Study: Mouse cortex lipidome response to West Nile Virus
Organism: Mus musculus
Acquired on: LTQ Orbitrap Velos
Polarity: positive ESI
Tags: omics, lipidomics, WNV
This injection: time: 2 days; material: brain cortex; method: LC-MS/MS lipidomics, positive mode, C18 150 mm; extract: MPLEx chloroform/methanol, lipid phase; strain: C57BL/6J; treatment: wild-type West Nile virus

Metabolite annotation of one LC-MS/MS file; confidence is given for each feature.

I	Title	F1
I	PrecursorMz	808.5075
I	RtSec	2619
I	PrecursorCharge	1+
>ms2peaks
95.0854 5 (C7H11+)
131.0851 3
133.1011 3
184.0728 100 (C5H15NO4P+)
185.0764 5
313.2734 9 (C19H37O3+)
623.5013 22
808.5093 12 (precursor)
END
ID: C44H75NO10P+; most likely C44H74NO10P as [M+H]+. No structure assigned. (p = 0.96)

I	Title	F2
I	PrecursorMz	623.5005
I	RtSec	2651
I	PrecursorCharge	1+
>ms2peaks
91.0541 65 (C7H7+)
93.0697 48 (C7H9+)
95.0854 100 (C7H11+)
105.0697 49 (C8H9+)
107.0853 32 (C8H11+)
109.1009 56 (C8H13+)
117.0696 40 (C9H9+)
119.0852 51 (C9H11+)
121.1009 24 (C9H13+)
123.1166 28 (C9H15+)
131.0851 61 (C10H11+)
133.1008 30 (C10H13+)
145.1007 32 (C11H13+)
623.5015 98 (precursor)
END
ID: C41H67O4+; most likely C41H68O5 as [M+H-H2O]+. No structure assigned. (p = 0.96)

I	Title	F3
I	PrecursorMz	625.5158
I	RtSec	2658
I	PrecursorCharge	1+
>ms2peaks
91.0541 43 (C7H7+)
93.0698 30 (C7H9+)
95.0854 70 (C7H11+)
97.1010 26 (C7H13+)
105.0698 31 (C8H9+)
107.0854 21 (C8H11+)
109.1010 43 (C8H13+)
119.0853 38 (C9H11+)
121.1010 34 (C9H13+)
133.1010 32 (C10H13+)
135.1165 26 (C10H15+)
203.1789 25 (C15H23+)
339.2887 100 (C21H39O3+)
625.5181 48 (precursor)
END
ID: C41H69O4+; most likely C41H70O5 as [M+H-H2O]+. No structure assigned. Likely class: Glycerolipids. (p = 0.98)

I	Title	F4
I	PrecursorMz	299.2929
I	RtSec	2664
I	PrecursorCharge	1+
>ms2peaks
95.0854 19 (C7H11+)
97.1010 20 (C7H13+)
103.0752 48 (C5H11O2+)
109.1009 11 (C8H13+)
117.0909 21 (C6H13O2+)
121.1008 12 (C9H13+)
125.0958 12 (C8H13O+)
131.1064 11 (C7H15O2+)
135.1166 14 (C10H15+)
139.1114 12 (C9H15O+)
149.1323 11 (C11H17+)
187.1687 10 (C11H23O2+)
215.2000 10 (C13H27O2+ loss of C6H12)
299.2938 100 (precursor)
END
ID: C19H39O2+; most likely C19H38O2 as [M+H]+. No structure assigned. Likely class: Fatty Acyls. (p = 0.99).
Structure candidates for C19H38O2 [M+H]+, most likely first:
- Methyl stearate, CCCCCCCCCCCCCCCCCC(=O)OC, p=47%
- FA 19:0, CCCCCCCCCCCCCCCCCCC(=O)O, p=3%
- not listed, p=50%

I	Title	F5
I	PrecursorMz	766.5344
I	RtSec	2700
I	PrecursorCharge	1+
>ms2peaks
91.0541 31 (C7H7+)
93.0697 34 (C7H9+)
95.0854 48 (C7H11+)
105.0697 29 (C8H9+)
109.1009 27 (C8H13+)
117.0696 39 (C9H9+)
119.0853 31 (C9H11+)
131.0852 56 (C10H11+)
133.1009 22 (C10H13+)
145.1008 33 (C11H13+)
159.1165 23 (C12H15+)
184.0728 31 (C5H15NO4P+)
201.1633 34 (C15H21+)
341.3039 100 (C21H41O3+)
END
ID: Composition C43H77NO8P+; not identified further. (p = 1.00)

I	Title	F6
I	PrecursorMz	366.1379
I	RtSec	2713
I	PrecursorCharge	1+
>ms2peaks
91.0389 4 (C3H7O3+)
96.0442 11 (C5H6NO+)
97.0283 12 (C5H5O2+)
98.0599 12 (C5H8NO+)
108.0442 6 (C6H6NO+)
109.0281 4
126.0547 71 (C6H8NO2+)
127.0388 11 (C6H7O3+)
138.0547 93 (C7H8NO2+)
144.0652 100 (C6H10NO3+)
168.0652 29 (C8H10NO3+)
186.0756 97 (C8H12NO4+)
204.0861 32 (C8H14NO5+)
END
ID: Composition C14H24NO10+; not identified further. Likely class: Organooxygen compounds. (p = 1.00)

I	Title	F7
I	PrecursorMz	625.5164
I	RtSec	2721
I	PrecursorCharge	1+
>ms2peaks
91.0541 28 (C7H7+)
93.0697 26 (C7H9+)
95.0854 52 (C7H11+)
105.0698 25 (C8H9+)
107.0854 21 (C8H11+)
109.1010 28 (C8H13+)
119.0853 36 (C9H11+)
121.1009 37 (C9H13+)
133.1008 22 (C10H13+)
135.1165 27 (C10H15+)
203.1788 26 (C15H23+)
265.2520 19 (C18H33O+)
339.2886 100 (C21H39O3+)
625.5172 33 (precursor)
END
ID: C41H69O4+; most likely C41H70O5 as [M+H-H2O]+. No structure assigned. (p = 0.98)

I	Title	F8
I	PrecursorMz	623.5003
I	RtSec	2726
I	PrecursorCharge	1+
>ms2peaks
91.0542 18 (C7H7+)
93.0698 13 (C7H9+)
95.0855 25 (C7H11+)
105.0698 12 (C8H9+)
107.0855 9 (C8H11+)
109.1011 16 (C8H13+)
117.0698 12 (C9H9+)
119.0854 14 (C9H11+)
131.0854 15 (C10H11+)
133.1010 9 (C10H13+)
145.1010 11 (C11H13+)
239.2365 10 (C16H31O+)
313.2731 9 (C19H37O3+)
623.5022 100 (precursor)
END
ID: C41H67O4+; most likely C41H68O5 as [M+H-H2O]+. No structure assigned. Likely class: Glycerolipids. (p = 0.96)

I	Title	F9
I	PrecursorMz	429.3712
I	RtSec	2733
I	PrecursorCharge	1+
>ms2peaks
95.0855 5 (C7H11+)
98.9842 5
109.1011 4
149.0959 10 (C10H13O+)
163.1117 18 (C11H15O+)
165.0909 100 (C10H13O2+)
175.1115 6 (C12H15O+)
177.0908 14 (C11H13O2+)
191.1065 14 (C12H15O2+)
201.1270 5 (C14H17O+)
205.1219 16 (C13H17O2+)
219.1376 10 (C14H19O2+)
233.1534 5 (C15H21O2+)
429.3725 8 (precursor)
END
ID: Composition C29H49O2+; not identified further. (p = 0.99)

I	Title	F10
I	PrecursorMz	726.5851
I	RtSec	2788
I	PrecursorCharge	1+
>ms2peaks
252.2682 19 (C17H34N+)
264.2682 100 (C18H34N+)
282.2788 11 (C18H36NO+)
300.2893 4
534.5242 4
546.5241 14 (C36H68NO2+)
548.5398 5 (C36H70NO2+)
564.5344 3
END
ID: HexCer 18:1;O2/18:1, C42H79NO8, [M+H]+; hexosylceramide by its class-specific fragments. Double-bond positions are not determined.

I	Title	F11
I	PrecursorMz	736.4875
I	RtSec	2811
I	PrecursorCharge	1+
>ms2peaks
91.0541 74 (C7H7+)
93.0698 52 (C7H9+)
95.0854 100 (C7H11+)
105.0698 53 (C8H9+)
109.1010 54 (C8H13+)
117.0696 49 (C9H9+)
119.0853 55 (C9H11+)
123.1166 30 (C9H15+)
131.0853 64 (C10H11+)
133.1010 29 (C10H13+)
145.1009 36 (C11H13+)
184.0729 100 (C5H15NO4P+)
285.2417 39 (C17H33O3+)
595.4706 55 (C39H63O4+)
END
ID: Composition C41H71NO8P+; not identified further. (p = 1.00)

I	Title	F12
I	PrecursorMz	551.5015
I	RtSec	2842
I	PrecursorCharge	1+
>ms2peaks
95.0855 74 (C7H11+)
97.1011 24 (C7H13+)
109.1010 53 (C8H13+)
111.1167 7 (C8H15+)
123.1166 32 (C9H15+)
125.1323 4 (C9H17+)
137.1322 14 (C10H17+)
151.1478 6 (C11H19+)
165.1635 4 (C12H21+)
221.2258 6 (C16H29+)
239.2366 32 (C16H31O+)
284.2945 3
551.5030 100 (precursor)
END
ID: Composition C35H67O4+; not identified further. (p = 1.00)

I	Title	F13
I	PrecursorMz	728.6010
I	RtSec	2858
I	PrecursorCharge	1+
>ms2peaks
184.0730 30
185.0770 3
252.2681 10 (C17H34N+)
264.2681 100 (C18H34N+)
282.2786 13 (C18H36NO+)
548.5414 7 (C36H70NO2+)
END
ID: HexCer 18:1;O2/18:0, C42H81NO8, [M+H]+; hexosylceramide by its class-specific fragments. Double-bond positions are not determined.

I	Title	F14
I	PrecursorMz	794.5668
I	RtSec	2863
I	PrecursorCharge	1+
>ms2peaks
91.0542 7 (C7H7+)
93.0697 7 (C7H9+)
95.0853 12 (C7H11+)
105.0699 6 (C8H9+)
109.1010 8 (C8H13+)
131.0854 8 (C10H11+)
133.1010 6 (C10H13+)
183.0413 18 (C5H12O5P+)
184.0729 100 (C5H15NO4P+)
185.0765 21
186.0771 7
239.2366 8 (C16H31O+)
313.2729 22 (C19H37O3+)
623.5014 100
END
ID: Tentative composition C45H81NO8P+. (p = 0.89)

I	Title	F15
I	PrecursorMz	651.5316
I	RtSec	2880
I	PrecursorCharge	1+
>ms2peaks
91.0543 81 (C7H7+)
93.0699 57 (C7H9+)
95.0855 100 (C7H11+)
97.1012 33 (C7H13+)
105.0699 59 (C8H9+)
107.0855 32 (C8H11+)
109.1011 61 (C8H13+)
117.0698 53 (C9H9+)
119.0854 60 (C9H11+)
123.1167 32 (C9H15+)
131.0854 76 (C10H11+)
133.1011 37 (C10H13+)
145.1010 44 (C11H13+)
651.5341 94 (precursor)
END
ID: Composition C43H71O4+; not identified further. (p = 0.97)

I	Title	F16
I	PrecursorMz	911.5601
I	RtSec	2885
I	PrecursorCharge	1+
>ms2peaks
169.1014 8 (C13H13+)
171.1168 8 (C13H15+)
213.1631 13 (C16H21+)
225.1643 7 (C17H21+)
269.2254 24 (C20H29+)
283.2420 14 (C21H31+)
293.2259 34 (C22H29+)
311.2364 63 (C22H31O+)
341.3039 100 (C21H41O3+)
367.2621 87 (C25H35O2+)
385.2712 11
395.3150 12 (C24H43O4+)
651.5331 50
669.5430 11
END
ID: C49H84O13P+; most likely C49H83O13P as [M+H]+. No structure assigned. Likely class: Glycerophospholipids. (p = 0.92)

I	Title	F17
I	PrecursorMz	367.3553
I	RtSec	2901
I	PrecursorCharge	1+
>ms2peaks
95.0854 100 (C7H11+)
97.1010 50 (C7H13+)
103.0751 22 (C5H11O2+)
107.0854 10 (C8H11+)
109.1010 66 (C8H13+)
111.1167 26 (C8H15+)
121.1010 14 (C9H13+)
123.1166 35 (C9H15+)
135.1166 16 (C10H15+)
137.1322 11 (C10H17+)
139.1114 11 (C9H15O+)
149.1321 10 (C11H17+)
313.3093 69 (C20H41O2+ loss of C4H6)
367.3565 17 (precursor)
END
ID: Composition C24H47O2+; not identified further. (p = 0.92)

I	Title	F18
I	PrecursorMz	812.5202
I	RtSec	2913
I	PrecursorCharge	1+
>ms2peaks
91.0542 82 (C7H7+)
93.0699 57 (C7H9+)
95.0854 45 (C7H11+)
105.0698 63 (C8H9+)
107.0855 38 (C8H11+)
117.0697 45 (C9H9+)
119.0854 81 (C9H11+)
131.0853 62 (C10H11+)
133.1009 57 (C10H13+)
145.1008 37 (C11H13+)
203.1790 44 (C15H23+)
385.2733 100 (C25H37O3+)
671.5026 96 (C45H67O4+)
714.4590 62 (C42H67O7P+•)
END
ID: Composition C47H75NO8P+; not identified further. (p = 1.00)

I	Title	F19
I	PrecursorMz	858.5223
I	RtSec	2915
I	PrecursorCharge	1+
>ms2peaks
91.0541 4 (C7H7+)
93.0698 3
95.0854 6 (C7H11+)
105.0697 3
110.0210 10 (C3H5NNaO2+)
120.9658 44
131.0852 3
184.0729 15
185.0767 4
207.9975 100 (C3H8NNaO6P+)
443.2522 3
651.5334 6
673.5150 13
END
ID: C46H78NNaO10P+; most likely C46H78NO10P as [M+Na]+. No structure assigned. (p = 0.97)

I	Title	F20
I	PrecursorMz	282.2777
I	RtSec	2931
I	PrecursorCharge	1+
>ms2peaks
95.0854 12 (C7H11+)
97.1010 17 (C7H13+)
100.0755 8 (C5H10NO+)
109.1010 10 (C8H13+)
111.1167 12 (C8H15+)
114.0911 13 (C6H12NO+)
121.1009 9 (C9H13+)
128.1067 11 (C7H14NO+)
135.1165 14 (C10H15+)
149.1322 13 (C11H17+)
163.1477 8
247.2414 38 (C18H31+ loss of H2O + NH3)
265.2520 34 (C18H33O+ loss of NH3)
282.2786 100 (precursor)
END
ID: Composition C18H36NO+; not identified further. Likely class: Fatty Acyls. (p = 1.00)
